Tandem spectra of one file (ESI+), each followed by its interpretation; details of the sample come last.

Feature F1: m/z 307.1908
67.0550 36 C5H7+; 71.0863 41;
79.0550 35 C6H7+; 81.0705 35 C6H9+;
91.0549 32 C7H7+; 95.0863 71 C7H11+;
149.0236 37; 271.1683 36;
289.1806 77 C18H25O3+ (H2O lost); 307.1916 100 precursor
Annotation: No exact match. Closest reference: FA 18:2;O3 ([M+H-2H2O]+ 293.2111), shifted by +13.9793 (+O -H2). Ion formula C18H27O4+. The link is tentative. Observed at 633 s.

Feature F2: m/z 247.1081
85.0294 2 C4H5O2+; 85.0655 5 C5H9O+;
159.0921 3 C10H11N2+ (C3H4O3 lost); 198.0790 3;
201.1029 9 C12H13N2O+ (CH2O2 lost); 205.0979 4 C11H13N2O2+ (C2H2O lost);
216.0897 7 C12H12N2O2+•; 229.0979 37 C13H13N2O2+ (H2O lost);
230.1011 7; 247.1086 100 precursor
Annotation: C13H15N2O3+; most likely C13H14N2O3 as [M+H]+. No structure assigned. Observed at 635 s.

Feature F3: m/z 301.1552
81.0706 24 C6H9+; 93.0703 18 C7H9+;
95.0860 18 C7H11+; 108.0812 18 C7H10N+;
121.1015 21 C9H13+; 124.0763 66 C7H10NO+;
148.0760 44 C9H10NO+; 241.0865 92 C15H13O3+ (C2H8N2 lost);
273.1608 22 C16H21N2O2+ (CO lost); 301.1566 100 precursor
Annotation: Ion formula C17H21N2O3+; adduct and structure open. Observed at 636 s.

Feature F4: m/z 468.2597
107.0498 12 C7H7O+; 163.0758 10 C10H11O2+;
167.0708 100 C9H11O3+; 193.0867 17 C11H13O3+;
355.1560 10 C21H23O5+; 387.1818 20 C22H27O6+ (C2H11NO2 lost);
405.1920 65 C22H29O7+ (C2H9NO lost); 406.1960 25;
423.2034 10 C22H31O8+ (C2H7N lost); 468.2603 88 precursor
Annotation: C24H38NO8+; most likely C24H34O8 as [M+NH4]+. No structure assigned. Observed at 639 s.

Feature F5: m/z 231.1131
82.0659 47 C5H8N+; 107.0498 85 C7H7O+;
125.0715 28 C6H9N2O+; 174.1284 47;
186.1030 17; 191.1431 16;
213.0665 15; 214.1436 22;
216.0899 20 C12H12N2O2+•; 231.1146 100 precursor
Annotation: C13H15N2O2+; most likely C13H14N2O2 as [M+H]+. No structure assigned. Observed at 639 s.
Candidates for C13H14N2O2 [M+H]+, with the chance of each: N-[(4-hydroxyphenyl)methyl]-1-methylpyrrole-2-carboxamide, Cn1cccc1C(=O)NCc1ccc(O)cc1 (0.17); not listed (0.83)

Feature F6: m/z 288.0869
200.0708 4 C12H10NO2+ (C3H4O3 lost); 202.0502 7 C11H8NO3+ (C4H6O2 lost);
227.0581 26 C13H9NO3+•; 228.0641 9;
244.0609 15 C13H10NO4+ (C2H4O lost); 245.0681 13;
259.0844 4 C14H13NO4+•; 260.0919 6;
273.0635 5; 288.0872 100 precursor
Annotation: C15H14NO5+; most likely C15H13NO5 as [M+H]+. No structure assigned. Observed at 639 s.

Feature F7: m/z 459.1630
217.0474 4 C10H10NaO4+; 232.0711 46 C11H13NaO4+•;
233.0749 7; 459.1639 100 precursor
Annotation: C22H28NaO9+; most likely C22H28O9 as [M+Na]+. No structure assigned. Observed at 640 s.
Candidates for C22H28O9 [M+Na]+, with the chance of each: COc1cc(C(O)C(CO)Oc2c(OC)cc(C=CCO)cc2OC)cc(OC)c1O (0.49); not listed (0.51)

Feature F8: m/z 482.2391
93.0342 6 C6H5O+; 106.0420 7;
121.0652 11 C8H9O+; 125.0602 5 C7H9O2+;
149.0602 25 C9H9O2+; 153.0912 6 C9H13O2+;
177.0553 13 C10H9O3+; 181.0863 10 C10H13O3+;
209.0814 100 C11H13O4+; 210.0849 14
Annotation: C24H36NO9+; most likely C24H32O9 as [M+NH4]+. No structure assigned. Observed at 640 s.

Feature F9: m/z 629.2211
107.0499 6 C7H7O+; 137.0602 6 C8H9O2+;
205.0478 56 C9H10NaO4+; 206.0539 8;
218.0556 9 C10H11NaO4+•; 219.0634 6 C10H12NaO4+;
232.0715 5; 415.1373 10;
429.1532 11 C21H26NaO8+; 629.2225 100 precursor
Annotation: C30H38NaO13+; most likely C30H38O13 as [M+Na]+. No structure assigned. Observed at 641 s.
Candidates for C30H38O13 [M+Na]+, with the chance of each: COc1cc(C(O)C(CO)Oc2c(OC)cc(C(O)C(CO)Oc3c(OC)cc(CO)cc3OC)cc2OC)ccc1O (in silico) (0.19); not listed (0.81)

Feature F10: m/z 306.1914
81.0708 37 C6H9+; 93.0707 42 C7H9+;
95.0862 42 C7H11+; 121.0654 73 C8H9O+;
147.1174 36 C11H15+; 193.1229 36 C12H17O2+;
217.1228 65 C14H17O2+ (H11NO4 lost); 219.1752 54;
235.1335 78 C14H19O3+ (H9NO3 lost); 253.1440 100 C14H21O4+ (2 H2O + NH3 lost)
Annotation: Ion formula C14H28NO6+; adduct and structure open. Observed at 641 s.

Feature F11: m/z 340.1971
61.0293 9 C2H5O2+; 69.0343 15 C4H5O+;
85.0292 100 C4H5O2+; 97.0291 25 C5H5O2+;
97.1019 12 C7H13+; 109.0292 9 C6H5O2+;
115.1122 11 C7H15O+; 127.0395 35 C6H7O3+;
145.0501 53 C6H9O4+; 163.0609 10 C6H11O5+
Annotation: C14H30NO8+; most likely C14H26O8 as [M+NH4]+. No structure assigned. Observed at 642 s.
Candidates for C14H26O8 [M+NH4]+, with the chance of each: CCCCCCC(OC1OC(CO)C(O)C(O)C1O)C(=O)O (in silico) (0.13); not listed (0.87)

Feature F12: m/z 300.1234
91.0549 12 C7H7+; 119.0497 15 C8H7O+;
121.0654 55 C8H9O+; 137.0602 9 C8H9O2+;
145.0288 9 C9H5O2+; 147.0444 100 C9H7O2+;
148.0479 12; 163.0394 94 C9H7O3+;
164.0427 12; 300.1238 48 precursor
Annotation: Ion formula C17H18NO4+; adduct and structure open. Observed at 643 s.

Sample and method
Sample origin: Cyrtopodium glutiniferum
Mass spectrometer: Q Exactive Plus
Preparation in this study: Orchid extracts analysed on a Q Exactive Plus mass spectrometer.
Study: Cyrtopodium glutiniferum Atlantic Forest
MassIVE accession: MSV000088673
